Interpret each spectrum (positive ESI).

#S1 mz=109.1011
53.0389: 11 "C4H5+ (loss of C4H8)", 55.0544: 7 "C4H7+ (loss of C4H6)", 67.0542: 96 "C5H7+ (loss of C3H6)"
67.9350: 9, 68.0574: 4, 79.0541: 22 "C6H7+ (loss of C2H6)"
80.0575: 7, 81.0334: 47, 81.0698: 51 "C6H9+ (loss of C2H4)"
82.0651: 4, 87.0039: 40, 91.0541: 5
96.0092: 7, 109.1010: 100 "C8H13+ (precursor)"
The ion is C8H13+. Observed at 0.1 min.

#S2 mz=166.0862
84.9596: 8, 100.0230: 3, 102.9701: 2
105.0334: 4, 109.0283: 4, 118.0861: 6
119.0490: 2, 120.0806: 100 "C8H10N+ (loss of CH2O2)", 121.0839: 6
123.0439: 7, 131.0490: 4 "C9H7O+ (loss of H2O + NH3)", 149.0596: 2 "C9H9O2+ (loss of NH3)"
166.0859: 12 "C9H12NO2+ (precursor)"
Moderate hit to Phenylalanine, NC(Cc1ccccc1)C(=O)O; C9H11NO2 as [M+H]+. The formula is firmer than the structure. (Organic acids and derivatives / Carboxylic acids and derivatives). Observed at 0.4 min.

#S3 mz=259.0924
70.0651: 12 "C4H8N+ (loss of C6H7NO6)", 84.0443: 100 "C4H6NO+ (loss of C6H9NO5)", 84.0807: 16 "C5H10N+ (loss of C5H5NO6)"
96.0807: 12 "C6H10N+ (loss of C4H5NO6)", 102.0548: 12 "C4H8NO2+ (loss of C6H7NO4)", 130.0498: 81 "C5H8NO3+ (loss of C5H7NO3)"
148.0603: 23 "C5H10NO4+ (loss of C5H5NO2)", 158.0809: 10 "C7H12NO3+ (loss of C3H3NO3)", 172.9424: 35
190.9529: 34, 195.9584: 36, 213.9691: 36
241.0819: 25 "C10H13N2O5+ (loss of H2O)", 259.0918: 16 "C10H15N2O6+ (precursor)"
The ion is C10H15N2O6+. Class: Carboxylic acids and derivatives. Observed at 0.4 min.

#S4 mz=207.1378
71.0491: 37 "C4H7O+ (loss of C9H12O)", 95.0854: 47 "C7H11+ (loss of C6H8O2)", 107.0855: 20 "C8H11+ (loss of C5H8O2)"
109.0647: 20 "C7H9O+ (loss of C6H10O)", 119.0855: 20 "C9H11+ (loss of C4H8O2)", 123.0804: 38 "C8H11O+ (loss of C5H8O)"
137.0960: 70 "C9H13O+ (loss of C4H6O)", 147.1164: 24 "C11H15+ (loss of C2H4O2)", 149.0959: 70 "C10H13O+ (loss of C3H6O)"
161.0595: 24, 161.1327: 20 "C12H17+ (loss of CH2O2)", 165.1273: 23 "C11H17O+ (loss of C2H2O)"
189.1271: 33 "C13H17O+ (loss of H2O)", 207.1376: 100 "C13H19O2+ (precursor)"
The ion is C13H19O2+. Observed at 0.1 min.
Candidates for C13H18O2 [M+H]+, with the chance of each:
11% 4-Oxo-b-ionone, CC(=O)C=CC1=C(C)C(=O)CCC1(C)C
3% 3,5,5-trimethyl-4-(3-oxobutylidene)cyclohex-2-en-1-one, CC(=O)CC=C1C(C)=CC(=O)CC1(C)C
86% other

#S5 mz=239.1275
57.0702: 77 "C4H9+ (loss of C9H10O4)", 69.0699: 38 "C5H9+ (loss of C8H10O4)", 71.0854: 54 "C5H11+ (loss of C8H8O4)"
81.0698: 57 "C6H9+ (loss of C7H10O4)", 83.0856: 41 "C6H11+ (loss of C7H8O4)", 89.0596: 100 "C4H9O2+ (loss of C9H10O2)"
95.0491: 41 "C6H7O+ (loss of C7H12O3)", 95.0855: 76 "C7H11+ (loss of C6H8O4)", 99.0436: 31 "C5H7O2+ (loss of C8H12O2)"
109.1010: 56 "C8H13+ (loss of C5H6O4)", 133.0856: 37 "C6H13O3+ (loss of C7H6O)", 153.0906: 60 "C9H13O2+ (loss of C4H6O2)"
221.1166: 48 "C13H17O3+ (loss of H2O)", 239.1265: 35 "C13H19O4+ (precursor)"
C13H19O4+; most likely C13H18O4 as [M+H]+. No structure assigned. Observed at 0.1 min.

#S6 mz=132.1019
69.0699: 5 "C5H9+ (loss of CH5NO2)", 70.0651: 47 "C4H8N+ (loss of C2H6O2)", 74.0236: 2
86.0963: 100 "C5H12N+ (loss of CH2O2)", 87.0552: 2, 87.0996: 4
90.0549: 16 "C3H8NO2+ (loss of C3H6)", 115.0865: 5, 116.0705: 30 "C5H10NO2+ (loss of CH4)"
132.1018: 11 "C6H14NO2+ (precursor)"
The ion is C6H14NO2+. Class: Carboxylic acids and derivatives. Observed at 0.3 min.

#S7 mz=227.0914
70.0651: 4, 93.0698: 4, 100.1120: 15
121.0647: 8 "C8H9O+ (loss of C3H6O4)", 137.0596: 6 "C8H9O2+ (loss of C3H6O3)", 149.0596: 16 "C9H9O2+ (loss of C2H6O3)"
155.0701: 4, 159.0438: 5 "C10H7O2+ (loss of CH8O3)", 167.0701: 100 "C9H11O3+ (loss of C2H4O2)"
168.0740: 4, 177.0543: 39 "C10H9O3+ (loss of CH6O2)", 209.0782: 11
209.1679: 4, 227.0899: 6 "C11H15O5+ (precursor)"
C11H15O5+; most likely C11H14O5 as [M+H]+. No structure assigned. Observed at 0.5 min.

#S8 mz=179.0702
55.0182: 27 "C3H3O+ (loss of C7H8O2)", 73.0284: 32, 91.0542: 10 "C7H7+ (loss of C3H4O3)"
105.0335: 12, 105.0699: 10 "C8H9+ (loss of C2H2O3)", 119.0491: 34 "C8H7O+ (loss of C2H4O2)"
133.0646: 15 "C9H9O+ (loss of CH2O2)", 133.1011: 10, 137.0596: 11 "C8H9O2+ (loss of C2H2O)"
147.0439: 100 "C9H7O2+ (loss of CH4O)", 155.9745: 10, 157.0177: 32
161.0596: 46 "C10H9O2+ (loss of H2O)", 179.0709: 69 "C10H11O3+ (precursor)"
Formula C10H10O3, ion [M+H]+. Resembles Coniferyl aldehyde (O(C)c1cc(C=CC=O)ccc1O) but not peak for peak; possibly an isomer. (Phenols). Observed at 0.4 min.

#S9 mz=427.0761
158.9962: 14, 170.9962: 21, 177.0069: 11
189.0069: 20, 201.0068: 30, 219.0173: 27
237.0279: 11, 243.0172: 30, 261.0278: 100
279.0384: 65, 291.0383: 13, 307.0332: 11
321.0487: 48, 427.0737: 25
Unassigned. Observed at 0.3 min.

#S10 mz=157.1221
55.0545: 60 "C4H7+ (loss of C5H10O2)", 69.0699: 100 "C5H9+ (loss of C4H8O2)", 83.0491: 41 "C5H7O+ (loss of C4H10O)"
83.0854: 66 "C6H11+ (loss of C3H6O2)", 93.0698: 43 "C7H9+ (loss of C2H8O2)", 95.0854: 32 "C7H11+ (loss of C2H6O2)"
97.0647: 62 "C6H9O+ (loss of C3H8O)", 97.1011: 41 "C7H13+ (loss of C2H4O2)", 111.0439: 32
111.0803: 50 "C7H11O+ (loss of C2H6O)", 125.0024: 66, 139.0753: 46
139.1116: 34 "C9H15O+ (loss of H2O)", 157.1219: 34 "C9H17O2+ (precursor)"
C9H17O2+; most likely C9H16O2 as [M+H]+. No structure assigned. Observed at 0.1 min.

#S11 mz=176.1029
60.0558: 11, 70.0651: 42 "C4H8N+ (loss of C2H6N2O3)", 72.0807: 3
84.9595: 3, 113.0708: 43 "C5H9N2O+ (loss of CH5NO2)", 114.0548: 8 "C5H8NO2+ (loss of CH6N2O)"
115.0864: 15 "C5H11N2O+ (loss of CH3NO2)", 116.0704: 19 "C5H10NO2+ (piece *CCCC(N)C(=O)O)", 130.0974: 4 "C5H12N3O+ (loss of CH2O2)"
141.0656: 2 "C6H9N2O2+ (loss of H2O + NH3)", 158.0923: 3, 159.0761: 100 "C6H11N2O3+ (loss of NH3)"
160.0799: 4, 176.1030: 4 "C6H14N3O3+ (precursor)"
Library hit: Citrulline; C6H13N3O3; [M+H]+; NC(=O)NCCCC(N)C(=O)O. Belongs to Organic acids and derivatives / Carboxylic acids and derivatives. Observed at 0.3 min.

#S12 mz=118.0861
56.0498: 4 "C3H6N+ (loss of C2H6O2)", 57.0338: 3 "C3H5O+ (loss of C2H7NO)", 58.0654: 6 "C3H8N+ (loss of C2H4O2)"
59.0606: 13, 59.0732: 6, 69.0335: 4 "C4H5O+ (loss of CH7NO)"
71.0491: 5 "C4H7O+ (loss of CH5NO)", 72.0444: 14 "C3H6NO+ (loss of C2H6O)", 72.0807: 48 "C4H10N+ (loss of CH2O2)"
73.0284: 8 "C3H5O2+ (loss of C2H7N)", 74.0600: 10 "C3H8NO+ (loss of C2H4O)", 76.9329: 3
91.0541: 33, 118.0861: 100 "C5H12NO2+ (precursor)"
The ion is C5H12NO2+. Observed at 0.1 min.

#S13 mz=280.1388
72.0807: 17 "C4H10N+", 118.0861: 23 "C5H12NO2+ (loss of C6H10O5)", 127.0388: 7 "C6H7O3+ (loss of C5H15NO4)"
130.0862: 20 "C6H12NO2+ (loss of C5H10O5)", 146.0810: 9 "C6H12NO3+ (loss of C5H10O4)", 149.0232: 8 "C8H5O3+ (loss of C3H17NO4)"
174.9685: 7, 186.9687: 7, 198.1124: 11 "C10H16NO3+ (loss of CH6O4)"
216.1228: 44 "C10H18NO4+ (loss of CH2O2 + H2O)", 234.1333: 12 "C10H20NO5+ (loss of CH2O2)", 244.1176: 43 "C11H18NO5+ (loss of 2 H2O)"
262.1282: 100 "C11H20NO6+ (loss of H2O)", 263.1314: 8
C11H22NO7+; most likely C11H21NO7 as [M+H]+. No structure assigned. Class: Carboxylic acids and derivatives. Observed at 0.4 min.
Candidates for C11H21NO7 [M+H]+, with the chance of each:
16% N-(1-Deoxy-1-fructosyl)valine, CC(C)C(NCC1(O)OC(CO)C(O)C1O)C(=O)O
8% CC(C)C(NCC(=O)C(O)C(O)C(O)CO)C(=O)O
7% N-(1-deoxy-fructopyranos-1-yl)-valine betaine, CC(C)C(NCC1(O)OCC(O)C(O)C1O)C(=O)O
69% other

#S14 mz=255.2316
55.0545: 41 "C4H7+", 57.0701: 92 "C4H9+ (loss of C12H22O2)", 69.0698: 100 "C5H9+ (loss of C11H22O2)"
71.0854: 60 "C5H11+ (loss of C11H20O2)", 81.0697: 52 "C6H9+ (loss of C10H22O2)", 83.0855: 91 "C6H11+ (loss of C10H20O2)"
93.0697: 37 "C7H9+ (loss of C9H22O2)", 95.0853: 63 "C7H11+ (loss of C9H20O2)", 97.0647: 31 "C6H9O+ (loss of C10H22O)"
97.1011: 73 "C7H13+ (loss of C9H18O2)", 109.1011: 44 "C8H13+ (loss of C8H18O2)", 121.1010: 39 "C9H13+ (loss of C7H18O2)"
135.1165: 36 "C10H15+ (loss of C6H16O2)", 219.2105: 46 "C16H27+ (loss of 2 H2O)"
The ion is C16H31O2+. Observed at 0.1 min.

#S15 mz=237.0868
94.0650: 43 "C6H8N+ (loss of C5H5NO4)", 99.0076: 8 "C4H3O3+ (loss of C7H10N2O)", 118.0649: 10 "C8H8N+ (loss of C3H5NO4)"
120.0442: 10 "C7H6NO+ (piece *c1ccccc1NC=O)", 136.0756: 100 "C8H10NO+ (loss of C3H3NO3)", 146.0599: 63 "C9H8NO+ (loss of C2H5NO3)"
150.0548: 30 "C8H8NO2+ (piece *C(=O)c1ccccc1NC=O)", 163.0863: 6 "C9H11N2O+ (loss of C2H2O3)", 164.0703: 23 "C9H10NO2+ (piece *CC(=O)c1ccccc1NC=O)"
174.0548: 75 "C10H8NO2+ (loss of CH5NO2)", 192.0653: 95 "C10H10NO3+ (loss of CH3NO)", 202.0497: 37 "C11H8NO3+ (loss of H2O + NH3)"
220.0602: 40 "C11H10NO4+ (loss of NH3)", 237.0880: 17 "C11H13N2O4+ (precursor)"
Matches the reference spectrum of Formylkynurenine. Formula C11H12N2O4, ion [M+H]+, structure NC(CC(=O)c1ccccc1NC=O)C(=O)O. Class: Organooxygen compounds. Observed at 0.5 min.

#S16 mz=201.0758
57.0701: 18 "C4H9+ (loss of C5H4O5)", 81.0698: 21 "C6H9+ (loss of C3H4O5)", 85.0283: 20 "C4H5O2+ (loss of C5H8O3)"
95.0490: 18 "C6H7O+ (loss of C3H6O4)", 95.0854: 22 "C7H11+ (loss of C2H2O5)", 113.0231: 27 "C5H5O3+ (loss of C4H8O2)"
113.0596: 17 "C6H9O2+ (loss of C3H4O3)", 114.0550: 19, 141.0181: 87 "C6H5O4+ (loss of C3H8O)"
141.0545: 40 "C7H9O3+ (loss of C2H4O2)", 155.9743: 22, 169.0493: 100 "C8H9O4+ (loss of CH4O)"
177.9560: 22, 187.0234: 25
The ion is C9H13O5+. Observed at 0.1 min.

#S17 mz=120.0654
56.0497: 45 "C3H6N+ (loss of CH2O2 + H2O)", 57.0337: 2, 73.0840: 3
74.0599: 100 "C3H8NO+ (loss of CH2O2)", 75.0632: 3, 84.0443: 4 "C4H6NO+ (loss of 2 H2O)"
93.0446: 10, 102.0548: 30 "C4H8NO2+ (loss of H2O)", 102.0911: 2
120.0653: 9 "C4H10NO3+ (precursor)"
C4H10NO3+; most likely C4H9NO3 as [M+H]+. No structure assigned. Class: Carboxylic acids and derivatives. Observed at 0.3 min.
Candidates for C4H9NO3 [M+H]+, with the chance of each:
16% threonine, CC(O)C(N)C(=O)O
84% other

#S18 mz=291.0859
70.0651: 4, 88.0756: 4, 123.0439: 49 "C7H7O2+ (loss of C8H8O4)"
130.0860: 7, 139.0388: 100 "C7H7O3+ (loss of C8H8O3)", 140.0421: 4
147.0438: 16 "C9H7O2+ (loss of C6H8O4)", 151.0385: 3 "C8H7O3+ (loss of C7H8O3)", 161.0596: 3 "C10H9O2+ (loss of C5H6O4)"
165.0545: 20 "C9H9O3+ (loss of C6H6O3)", 173.0805: 16, 207.0650: 10 "C11H11O4+ (loss of C4H4O2)"
245.0916: 3, 291.0842: 10 "C15H15O6+ (precursor)"
C15H14O6, seen as [M+H]+. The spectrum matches epicatechin, Oc1cc(O)c2c(c1)OC(c1ccc(O)c(O)c1)C(O)C2 (MSI level 2). Could also be 3`,4,4`,5,7-Pentahydroxyflavan (Oc1cc(O)c2c(c1)OC(c1ccc(O)c(O)c1)CC2O). (Phenylpropanoids and polyketides > Flavonoids). Observed at 0.5 min.

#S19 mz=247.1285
70.0651: 23 "C4H8N+ (loss of C6H11NO5)", 72.0807: 97 "C4H10N+ (loss of C6H9NO5)", 84.0443: 44 "C4H6NO+ (loss of C6H13NO4)"
86.0963: 40 "C5H12N+ (loss of C5H7NO5)", 118.0861: 100 "C5H12NO2+ (loss of C5H7NO3)", 130.0498: 25 "C5H8NO3+ (loss of C5H11NO2)"
130.0861: 25 "C6H12NO2+ (loss of C4H7NO3)", 144.9972: 20, 168.0132: 13
184.0966: 29 "C9H14NO3+ (loss of CH5NO2)", 215.0887: 13, 229.1194: 10
230.1019: 25 "C10H16NO5+ (loss of NH3)", 247.1298: 34 "C10H19N2O5+ (precursor)"
C10H19N2O5+; most likely C10H18N2O5 as [M+H]+. No structure assigned. Class: Carboxylic acids and derivatives. Observed at 0.4 min.
Candidates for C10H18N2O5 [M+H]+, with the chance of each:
25% gamma-glutamylvaline, CC(C)C(NC(=O)CCC(N)C(=O)O)C(=O)O
7% H-glu-val-oh, CC(C)C(NC(=O)C(N)CCC(=O)O)C(=O)O
5% Asp-Ile, CCC(C)C(NC(=O)C(N)CC(=O)O)C(=O)O
4% 2-amino-5-[[(1S)-1-carboxybutyl]amino]-5-oxopentanoic acid, CCCC(NC(=O)CCC(N)C(=O)O)C(=O)O
59% other

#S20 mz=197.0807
73.0283: 35 "C3H5O2+ (loss of C7H8O2)", 81.0698: 55 "C6H9+ (loss of C4H4O4)", 95.0490: 39 "C6H7O+ (loss of C4H6O3)"
95.0854: 66 "C7H11+ (loss of C3H2O4)", 109.0647: 60 "C7H9O+ (loss of C3H4O3)", 109.1010: 45 "C8H13+ (loss of C2O4)"
125.0595: 45 "C7H9O2+ (loss of C3H4O2)", 137.0596: 100 "C8H9O2+ (loss of C2H4O2)", 151.0386: 84 "C8H7O3+ (loss of C2H6O)"
151.0751: 42 "C9H11O2+ (loss of CH2O2)", 174.9718: 31, 179.0702: 60 "C10H11O3+ (loss of H2O)"
179.1066: 40, 197.0806: 57 "C10H13O4+ (precursor)"
C10H13O4+; most likely C10H12O4 as [M+H]+. No structure assigned. Observed at 0.1 min.

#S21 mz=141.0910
55.0181: 7 "C3H3O+ (loss of C5H10O)", 67.0543: 7 "C5H7+ (loss of C3H6O2)", 71.0492: 6 "C4H7O+ (loss of C4H6O)"
81.0698: 9 "C6H9+ (loss of C2H4O2)", 85.0284: 5 "C4H5O2+ (loss of C4H8)", 95.0491: 12 "C6H7O+ (loss of C2H6O)"
95.0855: 20 "C7H11+ (loss of CH2O2)", 97.0647: 100 "C6H9O+ (loss of C2H4O)", 109.0284: 12
113.9636: 11, 123.0803: 8 "C8H11O+ (loss of H2O)", 124.0756: 7
131.9741: 8, 141.0909: 15 "C8H13O2+ (precursor)"
The ion is C8H13O2+. Observed at 0.5 min.

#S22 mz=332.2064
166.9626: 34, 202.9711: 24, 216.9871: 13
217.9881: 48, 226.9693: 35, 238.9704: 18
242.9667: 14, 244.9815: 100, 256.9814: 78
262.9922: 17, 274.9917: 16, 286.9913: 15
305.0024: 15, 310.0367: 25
No confident match or formula. Observed at 0.2 min.

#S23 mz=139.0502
56.9650: 4, 74.0963: 5, 93.0446: 4 "C5H5N2+ (loss of CH2O2)"
95.0602: 10 "C5H7N2+ (loss of CO2)", 121.0395: 97 "C6H5N2O+ (loss of H2O)", 122.0430: 5
139.0500: 100 "C6H7N2O2+ (precursor)"
[M+H]+, C6H6N2O2, O=C(O)C=Cc1c[nH]cn1, Urocanic acid [level 2]. Class: Azoles. Observed at 0.3 min.

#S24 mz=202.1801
62.0602: 10 "C2H8NO+ (loss of C9H16O)", 70.0651: 2, 81.0699: 1 "C6H9+ (loss of C5H15NO2)"
85.0646: 2 "C5H9O+ (loss of C6H15NO)", 102.0912: 29 "C5H12NO+ (loss of C6H12O)", 114.0549: 1
116.0703: 1, 123.1166: 1 "C9H15+ (loss of C2H9NO2)", 125.0959: 1
142.0861: 4, 146.1173: 1 "C7H16NO2+ (loss of C4H8)", 156.0652: 1
185.0926: 2, 202.1799: 100 "C11H24NO2+ (precursor)"
Tentative: 4-Hydroxy-1-(2-hydroxyethyl)-2,2,6,6-tetramethylpiperidine (C11H23NO2, [M+H]+), CC1(C)CC(O)CC(C)(C)N1CCO, or a close isomer. Observed at 0.4 min.

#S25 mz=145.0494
57.0337: 28 "C3H5O+ (loss of C3H4O3)", 69.0335: 28 "C4H5O+ (loss of C2H4O3)", 71.0490: 31 "C4H7O+ (loss of C2H2O3)"
83.0126: 31 "C4H3O2+ (loss of C2H6O2)", 85.0283: 100 "C4H5O2+ (loss of C2H4O2)", 89.0596: 21 "C4H9O2+ (loss of C2O2)"
99.0440: 46 "C5H7O2+ (loss of CH2O2)", 99.0550: 21, 100.0755: 24
118.9670: 47, 121.9661: 71, 122.0191: 40
127.0387: 24 "C6H7O3+ (loss of H2O)", 145.0496: 85 "C6H9O4+ (precursor)"
The ion is C6H9O4+. Observed at 0.1 min.

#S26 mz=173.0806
71.0491: 47 "C4H7O+ (loss of C4H6O3)", 81.0335: 28 "C5H5O+ (loss of C3H8O3)", 81.0698: 32 "C6H9+ (loss of C2H4O4)"
85.0283: 46 "C4H5O2+ (loss of C4H8O2)", 95.0853: 39 "C7H11+ (loss of CH2O4)", 99.0440: 43 "C5H7O2+ (loss of C3H6O2)"
109.1012: 23, 113.0232: 100 "C5H5O3+ (loss of C3H8O)", 113.0597: 28 "C6H9O2+ (loss of C2H4O2)"
127.0753: 25 "C7H11O2+ (loss of CH2O2)", 141.0182: 24, 149.9610: 55
167.9711: 28, 173.0804: 23 "C8H13O4+ (precursor)"
C8H13O4+; most likely C8H12O4 as [M+H]+. No structure assigned. Observed at 0.2 min.

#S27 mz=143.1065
55.0545: 72 "C4H7+ (loss of C4H8O2)", 69.0335: 42 "C4H5O+ (loss of C4H10O)", 69.0698: 49 "C5H9+ (loss of C3H6O2)"
71.0491: 57 "C4H7O+ (loss of C4H8O)", 73.0284: 40 "C3H5O2+ (loss of C5H10)", 83.0490: 46 "C5H7O+ (loss of C3H8O)"
83.0854: 53 "C6H11+ (loss of C2H4O2)", 85.0283: 73 "C4H5O2+ (loss of C4H10)", 97.0647: 56 "C6H9O+ (loss of C2H6O)"
97.1011: 61 "C7H13+ (loss of CH2O2)", 107.0854: 43 "C8H11+ (loss of 2 H2O)", 116.9716: 64
125.0959: 51 "C8H13O+ (loss of H2O)", 143.1064: 100 "C8H15O2+ (precursor)"
The ion is C8H15O2+. Observed at 0.2 min.

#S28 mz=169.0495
89.0596: 12, 109.0283: 36 "C6H5O2+ (loss of C2H4O2)", 109.0646: 10
113.9635: 10, 123.0802: 15, 126.0310: 15 "C6H6O3+•"
128.9505: 13, 130.9817: 9, 131.9740: 9
141.0544: 100 "C7H9O3+ (loss of CO)", 144.9973: 22, 146.9611: 19
151.0754: 8, 169.0491: 85 "C8H9O4+ (precursor)"
C8H9O4+; most likely C8H8O4 as [M+H]+. No structure assigned. Observed at 0.4 min.
Candidates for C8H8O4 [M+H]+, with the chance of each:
9% 2,6-Dimethoxyquinone, COC1=CC(=O)C=C(OC)C1=O
5% 2,5-dihydroxy-4-methoxybenzaldehyde, COc1cc(O)c(C=O)cc1O
86% other

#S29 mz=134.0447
70.0651: 30, 71.0684: 3, 74.0236: 100 "C2H4NO2+ (loss of C2H4O2)"
74.0599: 5, 86.0964: 4, 87.0996: 8
88.0392: 82 "C3H6NO2+ (loss of CH2O2)", 88.0756: 12, 90.0913: 4
102.0913: 4, 106.0861: 6, 116.0340: 13 "C4H6NO3+ (loss of H2O)"
116.0704: 18, 134.0451: 8 "C4H8NO4+ (precursor)"
Best structure, with high confidence: Aspartic acid, NC(CC(=O)O)C(=O)O (C4H7NO4, [M+H]+). Class: Carboxylic acids and derivatives. Observed at 0.3 min.
Candidates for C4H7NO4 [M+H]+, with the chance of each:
96% Aspartic acid, NC(CC(=O)O)C(=O)O
4% other

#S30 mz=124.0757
67.0542: 1 "C5H7+ (loss of C2H3NO)", 69.0335: 1 "C4H5O+ (loss of C3H5N)", 79.0542: 2 "C6H7+ (loss of CH3NO)"
80.0494: 1 "C5H6N+ (loss of C2H4O)", 81.0698: 2 "C6H9+ (loss of HNCO)", 83.0491: 1 "C5H7O+ (loss of C2H3N)"
95.0490: 6 "C6H7O+ (loss of CH3N)", 95.0854: 1, 96.0443: 3 "C5H6NO+ (loss of C2H4)"
96.0806: 1 "C6H10N+ (loss of CO)", 97.0284: 2, 97.0647: 3 "C6H9O+ (loss of HCN)"
111.0233: 1, 124.0756: 100 "C7H10NO+ (precursor)"
The ion is C7H10NO+. Observed at 0.4 min.

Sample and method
Source given for the study: built environment
Instrument: Q Exactive
Study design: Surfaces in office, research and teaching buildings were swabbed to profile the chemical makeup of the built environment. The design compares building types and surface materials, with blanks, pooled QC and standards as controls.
Setting: office building
Extract: 50% ethanol
Surface location: couch_Rarmrest
Method: C18 positive ESI Q Exactive Plus
Material: wood surface swab
Dataset: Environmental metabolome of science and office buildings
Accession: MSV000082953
